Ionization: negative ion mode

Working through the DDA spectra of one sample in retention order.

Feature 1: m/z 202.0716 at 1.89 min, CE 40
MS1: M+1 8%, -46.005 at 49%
m/z = 130.086 h = 100.0 annotation = C6H12NO2- (C2O3 lost)
m/z = 202.070 h = 48.3 annotation = C8H12NO5- (precursor)
m/z = 80.964 h = 46.1
m/z = 88.039 h = 38.5 annotation = C3H6NO2-
m/z = 86.060 h = 37.6 annotation = C4H8NO-
m/z = 114.055 h = 32.1 annotation = C5H8NO2- (C3H4O3 lost)
m/z = 59.013 h = 31.3 annotation = C2H3O2-
m/z = 184.062 h = 21.0
m/z = 158.081 h = 20.5 annotation = C7H12NO3- (CO2 lost)
m/z = 158.046 h = 18.2
m/z = 158.117 h = 15.3
m/z = 85.029 h = 14.9 annotation = C4H5O2-
m/z = 87.044 h = 13.2 annotation = C4H7O2-
m/z = 122.060 h = 12.4 annotation = C7H8NO- (CH4O4 lost)
Identity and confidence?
The ion is C8H12NO5-.

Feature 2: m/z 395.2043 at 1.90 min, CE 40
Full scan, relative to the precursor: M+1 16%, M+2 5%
m/z = 395.204 h = 100.0 annotation = C17H27N6O5- (precursor)
m/z = 88.039 h = 51.5 annotation = C3H6NO2-
m/z = 188.118 h = 35.0 annotation = C11H14N3-
m/z = 232.108 h = 24.1
m/z = 164.081 h = 14.8 annotation = C8H10N3O-
m/z = 306.156 h = 12.4 annotation = C14H20N5O3- (C3H7NO2 lost)
m/z = 169.097 h = 11.4 annotation = C8H13N2O2-
m/z = 73.040 h = 10.3 annotation = C2H5N2O-
m/z = 131.047 h = 10.3
m/z = 93.045 h = 8.8 annotation = C5H5N2-
m/z = 134.035 h = 8.0 annotation = C6H4N3O-
m/z = 181.109 h = 6.5
m/z = 186.124 h = 6.1
m/z = 128.035 h = 5.6 annotation = C5H6NO3-
Best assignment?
Likely formula C17H28N6O5 ([M-H]-, ion C17H27N6O5-). Likely class: Polypeptides.
Ranked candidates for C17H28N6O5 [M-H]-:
CC(C)CC(NC(=O)CN)C(=O)NC(Cc1cnc[nH]1)C(=O)NC(C)C(=O)O (in silico): 0.05
CCC(C)C(NC(=O)CN)C(=O)NC(Cc1cnc[nH]1)C(=O)NC(C)C(=O)O (in silico): 0.05
something else: 0.90

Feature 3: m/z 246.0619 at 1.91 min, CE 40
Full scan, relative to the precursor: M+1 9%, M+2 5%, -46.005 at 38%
m/z = 202.072 h = 100.0 annotation = C8H12NO5- (CO2 lost)
m/z = 114.054 h = 61.1 annotation = C5H8NO2-
m/z = 85.028 h = 55.9 annotation = C4H5O2-
m/z = 158.042 h = 41.7
m/z = 86.060 h = 29.6 annotation = C4H8NO-
m/z = 100.932 h = 29.6
m/z = 184.061 h = 28.1 annotation = C8H10NO4- (CH2O3 lost)
m/z = 116.927 h = 25.7
m/z = 74.023 h = 22.2 annotation = C2H4NO2-
m/z = 122.060 h = 21.4 annotation = C7H8NO-
m/z = 140.071 h = 21.0 annotation = C7H10NO2-
m/z = 80.964 h = 18.3
m/z = 115.920 h = 18.0
m/z = 101.023 h = 16.4 annotation = C4H5O3-
Best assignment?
Ion formula probably C9H12NO7-.
